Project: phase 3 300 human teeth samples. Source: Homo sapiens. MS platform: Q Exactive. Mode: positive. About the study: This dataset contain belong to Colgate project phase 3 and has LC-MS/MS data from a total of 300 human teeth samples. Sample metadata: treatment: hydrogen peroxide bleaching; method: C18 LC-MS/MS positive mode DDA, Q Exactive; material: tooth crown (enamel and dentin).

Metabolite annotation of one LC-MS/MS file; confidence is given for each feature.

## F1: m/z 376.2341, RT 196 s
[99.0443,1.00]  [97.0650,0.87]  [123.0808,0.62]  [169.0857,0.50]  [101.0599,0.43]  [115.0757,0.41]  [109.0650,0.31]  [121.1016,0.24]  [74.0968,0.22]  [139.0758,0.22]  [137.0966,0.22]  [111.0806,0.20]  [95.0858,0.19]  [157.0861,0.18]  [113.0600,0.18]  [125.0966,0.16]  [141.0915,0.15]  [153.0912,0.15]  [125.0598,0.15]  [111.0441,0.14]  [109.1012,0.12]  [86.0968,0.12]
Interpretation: Ion formula C18H34NO7+; adduct and structure open. Estimated probability 0.98.
Fragment ions: 95.0858 = C7H11+ | 97.0650 = C6H9O+ | 99.0443 = C5H7O2+ | 101.0599 = C5H9O2+ | 109.0650 = C7H9O+ | 109.1012 = C8H13+ | 111.0441 = C6H7O2+ | 111.0806 = C7H11O+ | 113.0600 = C6H9O2+ | 115.0757 = C6H11O2+ | 121.1016 = C9H13+ | 123.0808 = C8H11O+ | 125.0598 = C7H9O2+ | 125.0966 = C8H13O+ | 137.0966 = C9H13O+ | 139.0758 = C8H11O2+ | 141.0915 = C8H13O2+ | 153.0912 = C9H13O2+ | 157.0861 = C8H13O3+ | 169.0857 = C9H13O3+

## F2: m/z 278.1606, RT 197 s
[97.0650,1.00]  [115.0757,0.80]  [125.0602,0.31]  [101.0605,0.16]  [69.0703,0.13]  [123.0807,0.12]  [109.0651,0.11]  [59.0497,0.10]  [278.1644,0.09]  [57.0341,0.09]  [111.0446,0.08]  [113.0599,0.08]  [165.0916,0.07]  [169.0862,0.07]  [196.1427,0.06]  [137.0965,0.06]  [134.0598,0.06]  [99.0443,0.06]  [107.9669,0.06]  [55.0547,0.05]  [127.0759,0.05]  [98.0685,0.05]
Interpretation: Ion C12H24NO6+, likely [M+NH4]+ of C12H20O6; structure open. Estimated probability 0.91.
Fragment ions: 55.0547 = C4H7+ | 57.0341 = C3H5O+ | 59.0497 = C3H7O+ | 69.0703 = C5H9+ | 97.0650 = C6H9O+ | 99.0443 = C5H7O2+ | 101.0605 = C5H9O2+ | 109.0651 = C7H9O+ | 111.0446 = C6H7O2+ | 113.0599 = C6H9O2+ | 115.0757 = C6H11O2+ | 123.0807 = C8H11O+ | 125.0602 = C7H9O2+ | 127.0759 = C7H11O2+ | 137.0965 = C9H13O+ | 165.0916 = C10H13O2+ | 169.0862 = C9H13O3+

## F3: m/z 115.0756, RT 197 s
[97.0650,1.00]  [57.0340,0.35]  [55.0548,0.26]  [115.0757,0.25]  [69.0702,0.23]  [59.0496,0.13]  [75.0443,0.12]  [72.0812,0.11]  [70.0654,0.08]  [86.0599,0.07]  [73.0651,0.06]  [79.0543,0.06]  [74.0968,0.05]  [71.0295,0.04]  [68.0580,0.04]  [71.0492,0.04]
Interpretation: Ion formula C6H11O2+; adduct and structure open. Estimated probability 1.00.
Fragment ions: 55.0548 = C4H7+ | 57.0340 = C3H5O+ | 59.0496 = C3H7O+ | 69.0702 = C5H9+ | 71.0492 = C4H7O+ | 73.0651 = C4H9O+ | 75.0443 = C3H7O2+ | 79.0543 = C6H7+ | 97.0650 = C6H9O+ | 115.0757 = C6H11O2+ (precursor)

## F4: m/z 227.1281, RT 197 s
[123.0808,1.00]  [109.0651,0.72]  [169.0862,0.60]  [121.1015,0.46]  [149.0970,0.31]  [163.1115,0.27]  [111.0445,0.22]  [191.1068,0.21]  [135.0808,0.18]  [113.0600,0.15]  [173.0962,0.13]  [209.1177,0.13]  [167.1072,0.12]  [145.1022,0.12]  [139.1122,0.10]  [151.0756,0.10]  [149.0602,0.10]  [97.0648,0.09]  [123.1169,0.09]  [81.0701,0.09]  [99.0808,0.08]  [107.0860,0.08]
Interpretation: Ion formula C12H19O4+; adduct and structure open. Estimated probability 1.00.
Fragment ions: 81.0701 = C6H9+ | 97.0648 = C6H9O+ | 99.0808 = C6H11O+ | 107.0860 = C8H11+ | 109.0651 = C7H9O+ | 111.0445 = C6H7O2+ | 113.0600 = C6H9O2+ | 121.1015 = C9H13+ | 123.0808 = C8H11O+ | 123.1169 = C9H15+ | 135.0808 = C9H11O+ | 139.1122 = C9H15O+ | 145.1022 = C11H13+ | 149.0602 = C9H9O2+ | 149.0970 = C10H13O+ | 151.0756 = C9H11O2+ | 163.1115 = C11H15O+ | 167.1072 = C10H15O2+ | 169.0862 = C9H13O3+ | 173.0962 = C12H13O+ | 191.1068 = C12H15O2+ | 209.1177 = C12H17O3+

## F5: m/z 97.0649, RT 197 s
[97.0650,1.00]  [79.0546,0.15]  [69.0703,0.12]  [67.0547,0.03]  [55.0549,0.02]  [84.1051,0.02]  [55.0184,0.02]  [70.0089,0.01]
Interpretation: Ion formula C6H9O+; adduct and structure open. Estimated probability 1.00.
Fragment ions: 55.0184 = C3H3O+ | 55.0549 = C4H7+ | 67.0547 = C5H7+ | 69.0703 = C5H9+ | 79.0546 = C6H7+ | 97.0650 = C6H9O+ (precursor)

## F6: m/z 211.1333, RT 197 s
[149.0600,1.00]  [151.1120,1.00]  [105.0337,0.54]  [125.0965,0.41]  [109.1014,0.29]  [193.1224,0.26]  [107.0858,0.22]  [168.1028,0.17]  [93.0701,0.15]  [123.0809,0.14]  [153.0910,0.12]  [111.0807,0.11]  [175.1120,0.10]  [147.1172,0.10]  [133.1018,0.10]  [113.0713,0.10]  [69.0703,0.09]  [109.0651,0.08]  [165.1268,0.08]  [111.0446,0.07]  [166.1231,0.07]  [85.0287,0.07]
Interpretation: Ion formula C12H19O3+; adduct and structure open. Estimated probability 1.00.
Fragment ions: 69.0703 = C5H9+ | 85.0287 = C4H5O2+ | 93.0701 = C7H9+ | 105.0337 = C7H5O+ | 107.0858 = C8H11+ | 109.0651 = C7H9O+ | 109.1014 = C8H13+ | 111.0446 = C6H7O2+ | 111.0807 = C7H11O+ | 123.0809 = C8H11O+ | 125.0965 = C8H13O+ | 133.1018 = C10H13+ | 147.1172 = C11H15+ | 149.0600 = C9H9O2+ | 151.1120 = C10H15O+ | 153.0910 = C9H13O2+ | 165.1268 = C11H17O+ | 175.1120 = C12H15O+ | 193.1224 = C12H17O2+

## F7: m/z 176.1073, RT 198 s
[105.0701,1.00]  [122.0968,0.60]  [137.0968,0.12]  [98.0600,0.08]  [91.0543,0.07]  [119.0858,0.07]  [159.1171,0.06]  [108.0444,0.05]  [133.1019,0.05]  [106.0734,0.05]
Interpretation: Ion C11H14NO+, likely [M+H]+ of C11H13NO; structure open. Estimated probability 0.96.
Fragment ions: 91.0543 = C7H7+ | 98.0600 = C5H8NO+ | 105.0701 = C8H9+ | 108.0444 = C6H6NO+ | 119.0858 = C9H11+ | 122.0968 = C8H12N+ | 133.1019 = C10H13+ | 137.0968 = C9H13O+
Structure candidates for C11H13NO [M+H]+, most likely first: 0.13 C3 1 N-Acyl 2-phenylethylamine, C=CC(=O)NCCc1ccccc1 | 0.87 something else

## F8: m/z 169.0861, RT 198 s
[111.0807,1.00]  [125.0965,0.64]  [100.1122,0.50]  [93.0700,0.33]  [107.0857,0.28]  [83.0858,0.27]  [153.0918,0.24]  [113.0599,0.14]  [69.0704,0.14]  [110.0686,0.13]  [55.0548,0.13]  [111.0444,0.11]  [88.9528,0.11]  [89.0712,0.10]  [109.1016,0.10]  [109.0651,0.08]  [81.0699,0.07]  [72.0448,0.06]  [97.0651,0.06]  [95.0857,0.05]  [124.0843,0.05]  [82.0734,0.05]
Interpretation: Ion formula C9H13O3+; adduct and structure open. Estimated probability 1.00.
Fragment ions: 55.0548 = C4H7+ | 69.0704 = C5H9+ | 81.0699 = C6H9+ | 83.0858 = C6H11+ | 93.0700 = C7H9+ | 95.0857 = C7H11+ | 97.0651 = C6H9O+ | 107.0857 = C8H11+ | 109.0651 = C7H9O+ | 111.0444 = C6H7O2+ | 111.0807 = C7H11O+ | 113.0599 = C6H9O2+ | 125.0965 = C8H13O+

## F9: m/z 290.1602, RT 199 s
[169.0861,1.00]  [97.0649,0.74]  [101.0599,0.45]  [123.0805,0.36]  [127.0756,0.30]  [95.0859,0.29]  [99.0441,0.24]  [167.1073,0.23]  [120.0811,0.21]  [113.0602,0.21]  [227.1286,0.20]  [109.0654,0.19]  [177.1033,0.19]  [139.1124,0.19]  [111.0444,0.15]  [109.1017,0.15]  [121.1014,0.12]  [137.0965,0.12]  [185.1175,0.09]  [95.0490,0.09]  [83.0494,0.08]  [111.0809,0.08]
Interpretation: Ion formula C13H24NO6+; adduct and structure open. Estimated probability 0.98.
Fragment ions: 83.0494 = C5H7O+ | 95.0490 = C6H7O+ | 95.0859 = C7H11+ | 97.0649 = C6H9O+ | 99.0441 = C5H7O2+ | 101.0599 = C5H9O2+ | 109.0654 = C7H9O+ | 109.1017 = C8H13+ | 111.0444 = C6H7O2+ | 111.0809 = C7H11O+ | 113.0602 = C6H9O2+ | 121.1014 = C9H13+ | 123.0805 = C8H11O+ | 127.0756 = C7H11O2+ | 137.0965 = C9H13O+ | 139.1124 = C9H15O+ | 167.1073 = C10H15O2+ | 169.0861 = C9H13O3+ | 185.1175 = C10H17O3+ | 227.1286 = C12H19O4+

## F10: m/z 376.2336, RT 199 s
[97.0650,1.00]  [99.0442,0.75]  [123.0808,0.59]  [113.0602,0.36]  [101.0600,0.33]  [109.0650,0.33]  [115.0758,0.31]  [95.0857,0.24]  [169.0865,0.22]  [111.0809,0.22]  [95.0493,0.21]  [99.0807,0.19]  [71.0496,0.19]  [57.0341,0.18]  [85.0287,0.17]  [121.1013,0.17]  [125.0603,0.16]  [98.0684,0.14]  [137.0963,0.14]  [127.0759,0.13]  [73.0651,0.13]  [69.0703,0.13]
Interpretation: Ion C18H34NO7+, likely [M+NH4]+ of C18H30O7; structure open. Estimated probability 0.92.
Fragment ions: 57.0341 = C3H5O+ | 69.0703 = C5H9+ | 71.0496 = C4H7O+ | 73.0651 = C4H9O+ | 85.0287 = C4H5O2+ | 95.0493 = C6H7O+ | 95.0857 = C7H11+ | 97.0650 = C6H9O+ | 99.0442 = C5H7O2+ | 99.0807 = C6H11O+ | 101.0600 = C5H9O2+ | 109.0650 = C7H9O+ | 111.0809 = C7H11O+ | 113.0602 = C6H9O2+ | 115.0758 = C6H11O2+ | 121.1013 = C9H13+ | 123.0808 = C8H11O+ | 125.0603 = C7H9O2+ | 127.0759 = C7H11O2+ | 137.0963 = C9H13O+ | 169.0865 = C9H13O3+

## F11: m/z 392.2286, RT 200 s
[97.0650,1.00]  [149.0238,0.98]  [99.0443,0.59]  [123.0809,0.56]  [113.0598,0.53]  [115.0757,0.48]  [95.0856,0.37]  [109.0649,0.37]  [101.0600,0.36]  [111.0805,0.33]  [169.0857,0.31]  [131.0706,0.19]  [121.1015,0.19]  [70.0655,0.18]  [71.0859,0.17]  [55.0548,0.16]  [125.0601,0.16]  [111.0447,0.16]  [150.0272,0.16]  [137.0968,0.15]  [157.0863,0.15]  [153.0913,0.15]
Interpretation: Ion C18H34NO8+, likely [M+NH4]+ of C18H30O8; structure open. Estimated probability 0.97.
Fragment ions: 55.0548 = C4H7+ | 71.0859 = C5H11+ | 95.0856 = C7H11+ | 97.0650 = C6H9O+ | 99.0443 = C5H7O2+ | 101.0600 = C5H9O2+ | 109.0649 = C7H9O+ | 111.0447 = C6H7O2+ | 111.0805 = C7H11O+ | 113.0598 = C6H9O2+ | 115.0757 = C6H11O2+ | 121.1015 = C9H13+ | 123.0809 = C8H11O+ | 125.0601 = C7H9O2+ | 131.0706 = C6H11O3+ | 137.0968 = C9H13O+ | 149.0238 = C8H5O3+ | 153.0913 = C9H13O2+ | 157.0863 = C8H13O3+ | 169.0857 = C9H13O3+

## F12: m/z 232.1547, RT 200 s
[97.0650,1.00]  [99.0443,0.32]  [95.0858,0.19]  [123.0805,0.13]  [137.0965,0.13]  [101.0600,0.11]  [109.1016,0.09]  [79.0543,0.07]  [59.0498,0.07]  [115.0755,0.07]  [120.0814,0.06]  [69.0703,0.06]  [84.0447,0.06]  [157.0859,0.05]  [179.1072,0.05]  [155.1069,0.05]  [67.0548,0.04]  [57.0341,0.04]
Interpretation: Ion formula C11H22NO4+; adduct and structure open. Estimated probability 1.00.
Fragment ions: 57.0341 = C3H5O+ | 59.0498 = C3H7O+ | 67.0548 = C5H7+ | 69.0703 = C5H9+ | 79.0543 = C6H7+ | 95.0858 = C7H11+ | 97.0650 = C6H9O+ | 99.0443 = C5H7O2+ | 101.0600 = C5H9O2+ | 109.1016 = C8H13+ | 115.0755 = C6H11O2+ | 123.0805 = C8H11O+ | 137.0965 = C9H13O+ | 155.1069 = C9H15O2+ | 157.0859 = C8H13O3+ | 179.1072 = C11H15O2+

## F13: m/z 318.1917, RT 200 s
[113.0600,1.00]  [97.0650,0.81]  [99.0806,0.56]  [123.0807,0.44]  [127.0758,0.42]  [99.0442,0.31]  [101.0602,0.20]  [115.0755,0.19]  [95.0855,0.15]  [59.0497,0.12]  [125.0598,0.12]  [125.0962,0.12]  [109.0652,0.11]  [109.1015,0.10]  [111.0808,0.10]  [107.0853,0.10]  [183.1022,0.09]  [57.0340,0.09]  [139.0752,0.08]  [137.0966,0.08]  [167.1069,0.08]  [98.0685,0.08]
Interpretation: Ion C15H28NO6+, likely [M+NH4]+ of C15H24O6; structure open. Estimated probability 0.95.
Fragment ions: 57.0340 = C3H5O+ | 59.0497 = C3H7O+ | 95.0855 = C7H11+ | 97.0650 = C6H9O+ | 99.0442 = C5H7O2+ | 99.0806 = C6H11O+ | 101.0602 = C5H9O2+ | 107.0853 = C8H11+ | 109.0652 = C7H9O+ | 109.1015 = C8H13+ | 111.0808 = C7H11O+ | 113.0600 = C6H9O2+ | 115.0755 = C6H11O2+ | 123.0807 = C8H11O+ | 125.0598 = C7H9O2+ | 125.0962 = C8H13O+ | 127.0758 = C7H11O2+ | 137.0966 = C9H13O+ | 139.0752 = C8H11O2+ | 167.1069 = C10H15O2+ | 183.1022 = C10H15O3+

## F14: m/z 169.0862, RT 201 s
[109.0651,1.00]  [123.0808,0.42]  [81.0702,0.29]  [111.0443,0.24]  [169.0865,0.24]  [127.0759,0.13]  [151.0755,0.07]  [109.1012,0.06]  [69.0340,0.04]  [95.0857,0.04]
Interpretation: Ion formula C9H13O3+; adduct and structure open. Estimated probability 1.00.
Fragment ions: 69.0340 = C4H5O+ | 81.0702 = C6H9+ | 95.0857 = C7H11+ | 109.0651 = C7H9O+ | 111.0443 = C6H7O2+ | 123.0808 = C8H11O+ | 127.0759 = C7H11O2+ | 151.0755 = C9H11O2+ | 169.0865 = C9H13O3+ (precursor)

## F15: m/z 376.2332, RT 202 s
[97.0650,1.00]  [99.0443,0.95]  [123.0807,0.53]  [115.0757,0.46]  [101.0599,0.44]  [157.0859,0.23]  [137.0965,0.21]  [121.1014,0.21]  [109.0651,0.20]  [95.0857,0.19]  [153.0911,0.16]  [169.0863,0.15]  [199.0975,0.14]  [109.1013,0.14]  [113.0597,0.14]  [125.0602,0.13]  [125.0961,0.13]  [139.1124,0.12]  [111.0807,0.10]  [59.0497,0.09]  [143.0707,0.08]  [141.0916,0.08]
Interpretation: Ion C18H34NO7+, likely [M+NH4]+ of C18H30O7; structure open. Estimated probability 0.95.
Fragment ions: 59.0497 = C3H7O+ | 95.0857 = C7H11+ | 97.0650 = C6H9O+ | 99.0443 = C5H7O2+ | 101.0599 = C5H9O2+ | 109.0651 = C7H9O+ | 109.1013 = C8H13+ | 111.0807 = C7H11O+ | 113.0597 = C6H9O2+ | 115.0757 = C6H11O2+ | 121.1014 = C9H13+ | 123.0807 = C8H11O+ | 125.0602 = C7H9O2+ | 125.0961 = C8H13O+ | 137.0965 = C9H13O+ | 139.1124 = C9H15O+ | 141.0916 = C8H13O2+ | 143.0707 = C7H11O3+ | 153.0911 = C9H13O2+ | 157.0859 = C8H13O3+ | 169.0863 = C9H13O3+ | 199.0975 = C10H15O4+

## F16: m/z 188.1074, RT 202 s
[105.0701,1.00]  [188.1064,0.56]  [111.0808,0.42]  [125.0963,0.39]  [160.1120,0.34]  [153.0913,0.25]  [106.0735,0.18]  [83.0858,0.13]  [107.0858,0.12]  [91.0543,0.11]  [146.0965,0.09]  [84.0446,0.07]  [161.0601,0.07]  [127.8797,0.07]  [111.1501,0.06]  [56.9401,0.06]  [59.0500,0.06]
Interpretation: Ion formula C12H14NO+; adduct and structure open. Estimated probability 0.97.
Fragment ions: 59.0500 = C3H7O+ | 83.0858 = C6H11+ | 84.0446 = C4H6NO+ | 91.0543 = C7H7+ | 105.0701 = C8H9+ | 107.0858 = C8H11+ | 111.0808 = C7H11O+ | 146.0965 = C10H12N+ | 160.1120 = C11H14N+ | 188.1064 = C12H14NO+ (precursor)

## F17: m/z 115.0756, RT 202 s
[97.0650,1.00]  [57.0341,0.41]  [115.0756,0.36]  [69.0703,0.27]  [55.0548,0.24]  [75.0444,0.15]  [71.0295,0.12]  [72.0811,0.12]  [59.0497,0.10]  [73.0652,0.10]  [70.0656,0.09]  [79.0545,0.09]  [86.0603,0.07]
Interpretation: Ion formula C6H11O2+; adduct and structure open. Estimated probability 1.00.
Fragment ions: 55.0548 = C4H7+ | 57.0341 = C3H5O+ | 59.0497 = C3H7O+ | 69.0703 = C5H9+ | 73.0652 = C4H9O+ | 75.0444 = C3H7O2+ | 79.0545 = C6H7+ | 97.0650 = C6H9O+ | 115.0756 = C6H11O2+ (precursor)

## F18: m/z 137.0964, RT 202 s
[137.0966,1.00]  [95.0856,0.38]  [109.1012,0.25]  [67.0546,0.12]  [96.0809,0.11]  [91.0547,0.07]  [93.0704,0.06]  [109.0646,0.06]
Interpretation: Ion formula C9H13O+; adduct and structure open. Estimated probability 1.00.
Fragment ions: 67.0546 = C5H7+ | 91.0547 = C7H7+ | 93.0704 = C7H9+ | 95.0856 = C7H11+ | 109.0646 = C7H9O+ | 109.1012 = C8H13+ | 137.0966 = C9H13O+ (precursor)
Structure candidates for C9H12O [M+H]+, most likely first: 0.05 4-Ethyl-2-methylphenol, CCc1ccc(O)c(C)c1 | 0.04 2-Ethyl-6-methylphenol, CCc1cccc(C)c1O | 0.04 Cc1ccc(C(C)O)cc1 | 0.03 2-Ethyl-4-methylphenol, CCc1cc(C)ccc1O | 0.84 something else

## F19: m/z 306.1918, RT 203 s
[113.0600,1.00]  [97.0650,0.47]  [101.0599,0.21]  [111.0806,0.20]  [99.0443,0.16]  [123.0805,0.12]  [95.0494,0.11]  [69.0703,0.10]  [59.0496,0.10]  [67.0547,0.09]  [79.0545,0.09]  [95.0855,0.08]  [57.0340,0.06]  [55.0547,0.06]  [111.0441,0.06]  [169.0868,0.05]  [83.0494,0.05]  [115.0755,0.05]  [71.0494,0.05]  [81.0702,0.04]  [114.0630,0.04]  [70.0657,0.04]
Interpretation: Ion C14H28NO6+, likely [M+NH4]+ of C14H24O6; structure open. Estimated probability 0.96.
Fragment ions: 55.0547 = C4H7+ | 57.0340 = C3H5O+ | 59.0496 = C3H7O+ | 67.0547 = C5H7+ | 69.0703 = C5H9+ | 71.0494 = C4H7O+ | 79.0545 = C6H7+ | 81.0702 = C6H9+ | 83.0494 = C5H7O+ | 95.0494 = C6H7O+ | 95.0855 = C7H11+ | 97.0650 = C6H9O+ | 99.0443 = C5H7O2+ | 101.0599 = C5H9O2+ | 111.0441 = C6H7O2+ | 111.0806 = C7H11O+ | 113.0600 = C6H9O2+ | 115.0755 = C6H11O2+ | 123.0805 = C8H11O+

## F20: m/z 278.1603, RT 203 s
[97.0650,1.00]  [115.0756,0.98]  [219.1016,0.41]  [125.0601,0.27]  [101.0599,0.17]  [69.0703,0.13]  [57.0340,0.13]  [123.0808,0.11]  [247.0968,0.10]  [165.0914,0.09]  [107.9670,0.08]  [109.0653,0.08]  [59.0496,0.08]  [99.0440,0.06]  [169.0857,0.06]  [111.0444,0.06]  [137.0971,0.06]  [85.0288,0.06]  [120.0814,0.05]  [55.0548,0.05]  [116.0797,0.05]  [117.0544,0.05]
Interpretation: Ion C12H24NO6+, likely [M+NH4]+ of C12H20O6; structure open. Estimated probability 0.90.
Fragment ions: 55.0548 = C4H7+ | 57.0340 = C3H5O+ | 59.0496 = C3H7O+ | 69.0703 = C5H9+ | 85.0288 = C4H5O2+ | 97.0650 = C6H9O+ | 99.0440 = C5H7O2+ | 101.0599 = C5H9O2+ | 109.0653 = C7H9O+ | 111.0444 = C6H7O2+ | 115.0756 = C6H11O2+ | 117.0544 = C5H9O3+ | 123.0808 = C8H11O+ | 125.0601 = C7H9O2+ | 137.0971 = C9H13O+ | 165.0914 = C10H13O2+ | 169.0857 = C9H13O3+

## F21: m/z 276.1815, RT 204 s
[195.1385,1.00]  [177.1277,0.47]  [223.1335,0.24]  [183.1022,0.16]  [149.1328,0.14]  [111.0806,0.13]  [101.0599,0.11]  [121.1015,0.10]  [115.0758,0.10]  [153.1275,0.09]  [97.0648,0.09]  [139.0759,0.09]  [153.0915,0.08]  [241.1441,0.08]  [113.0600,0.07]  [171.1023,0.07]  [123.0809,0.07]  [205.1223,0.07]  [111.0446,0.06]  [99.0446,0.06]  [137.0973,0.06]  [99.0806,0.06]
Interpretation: Ion C13H26NO5+, likely [M+NH4]+ of C13H22O5; structure open. Estimated probability 0.98.
Fragment ions: 97.0648 = C6H9O+ | 99.0446 = C5H7O2+ | 99.0806 = C6H11O+ | 101.0599 = C5H9O2+ | 111.0446 = C6H7O2+ | 111.0806 = C7H11O+ | 113.0600 = C6H9O2+ | 115.0758 = C6H11O2+ | 121.1015 = C9H13+ | 123.0809 = C8H11O+ | 137.0973 = C9H13O+ | 139.0759 = C8H11O2+ | 149.1328 = C11H17+ | 153.1275 = C10H17O+ | 171.1023 = C9H15O3+ | 177.1277 = C12H17O+ | 183.1022 = C10H15O3+ | 195.1385 = C12H19O2+ | 205.1223 = C13H17O2+ | 223.1335 = C13H19O3+ | 241.1441 = C13H21O4+

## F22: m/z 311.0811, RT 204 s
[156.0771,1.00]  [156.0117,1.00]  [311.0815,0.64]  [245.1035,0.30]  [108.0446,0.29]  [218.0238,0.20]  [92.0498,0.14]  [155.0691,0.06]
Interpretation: C12H14N4O4S, seen as [M+H]+. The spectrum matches Sulfadimethoxine, COc1cc(NS(=O)(=O)c2ccc(N)cc2)nc(OC)n1 (MSI level 2). Class: Benzene and substituted derivatives.
Fragment ions: 92.0498 = C6H6N+ from *c1ccc(N)cc1 | 108.0446 = C6H6NO+ | 156.0117 = C6H6NO2S+ from *S(=O)(=O)c1ccc(N)cc1 | 156.0771 = C6H10N3O2+ from *Nc1cc(OC)nc(OC)n1 | 218.0238 = C6H8N3O4S+ from *S(=O)(=O)Nc1cc(OC)nc(OC)n1 | 245.1035 = C12H13N4O2+ | 311.0815 = C12H15N4O4S+ (precursor)

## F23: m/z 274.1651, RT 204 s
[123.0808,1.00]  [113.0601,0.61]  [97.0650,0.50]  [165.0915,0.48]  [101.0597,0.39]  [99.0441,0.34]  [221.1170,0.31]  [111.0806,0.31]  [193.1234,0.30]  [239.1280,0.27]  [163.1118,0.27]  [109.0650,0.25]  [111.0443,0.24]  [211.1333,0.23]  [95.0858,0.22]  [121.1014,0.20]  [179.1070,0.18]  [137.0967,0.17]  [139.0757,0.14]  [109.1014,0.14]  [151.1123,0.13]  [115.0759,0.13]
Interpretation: Ion formula C13H24NO5+; adduct and structure open. Estimated probability 0.99.
Fragment ions: 95.0858 = C7H11+ | 97.0650 = C6H9O+ | 99.0441 = C5H7O2+ | 101.0597 = C5H9O2+ | 109.0650 = C7H9O+ | 109.1014 = C8H13+ | 111.0443 = C6H7O2+ | 111.0806 = C7H11O+ | 113.0601 = C6H9O2+ | 115.0759 = C6H11O2+ | 121.1014 = C9H13+ | 123.0808 = C8H11O+ | 137.0967 = C9H13O+ | 139.0757 = C8H11O2+ | 151.1123 = C10H15O+ | 163.1118 = C11H15O+ | 165.0915 = C10H13O2+ | 179.1070 = C11H15O2+ | 193.1234 = C12H17O2+ | 211.1333 = C12H19O3+ | 221.1170 = C13H17O3+ | 239.1280 = C13H19O4+

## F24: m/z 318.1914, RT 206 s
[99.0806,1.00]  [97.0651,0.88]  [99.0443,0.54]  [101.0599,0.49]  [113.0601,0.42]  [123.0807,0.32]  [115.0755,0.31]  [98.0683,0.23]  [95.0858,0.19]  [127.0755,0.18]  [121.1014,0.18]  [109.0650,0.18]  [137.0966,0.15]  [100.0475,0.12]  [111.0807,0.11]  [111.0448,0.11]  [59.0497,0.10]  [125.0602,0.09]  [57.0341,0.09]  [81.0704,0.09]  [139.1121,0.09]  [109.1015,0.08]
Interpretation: Ion C15H28NO6+, likely [M+NH4]+ of C15H24O6; structure open. Estimated probability 0.93.
Fragment ions: 57.0341 = C3H5O+ | 59.0497 = C3H7O+ | 81.0704 = C6H9+ | 95.0858 = C7H11+ | 97.0651 = C6H9O+ | 99.0443 = C5H7O2+ | 99.0806 = C6H11O+ | 101.0599 = C5H9O2+ | 109.0650 = C7H9O+ | 109.1015 = C8H13+ | 111.0448 = C6H7O2+ | 111.0807 = C7H11O+ | 113.0601 = C6H9O2+ | 115.0755 = C6H11O2+ | 121.1014 = C9H13+ | 123.0807 = C8H11O+ | 125.0602 = C7H9O2+ | 127.0755 = C7H11O2+ | 137.0966 = C9H13O+ | 139.1121 = C9H15O+

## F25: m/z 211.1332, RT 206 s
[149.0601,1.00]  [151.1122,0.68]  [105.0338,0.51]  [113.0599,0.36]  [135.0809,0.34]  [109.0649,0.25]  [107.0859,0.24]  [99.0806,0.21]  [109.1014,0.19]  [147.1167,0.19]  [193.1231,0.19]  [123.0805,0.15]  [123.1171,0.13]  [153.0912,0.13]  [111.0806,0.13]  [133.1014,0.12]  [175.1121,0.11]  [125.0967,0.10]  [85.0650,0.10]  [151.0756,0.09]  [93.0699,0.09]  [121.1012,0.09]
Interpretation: Ion formula C12H19O3+; adduct and structure open. Estimated probability 1.00.
Fragment ions: 85.0650 = C5H9O+ | 93.0699 = C7H9+ | 99.0806 = C6H11O+ | 105.0338 = C7H5O+ | 107.0859 = C8H11+ | 109.0649 = C7H9O+ | 109.1014 = C8H13+ | 111.0806 = C7H11O+ | 113.0599 = C6H9O2+ | 121.1012 = C9H13+ | 123.0805 = C8H11O+ | 123.1171 = C9H15+ | 125.0967 = C8H13O+ | 133.1014 = C10H13+ | 135.0809 = C9H11O+ | 147.1167 = C11H15+ | 149.0601 = C9H9O2+ | 151.0756 = C9H11O2+ | 151.1122 = C10H15O+ | 153.0912 = C9H13O2+ | 175.1121 = C12H15O+ | 193.1231 = C12H17O2+
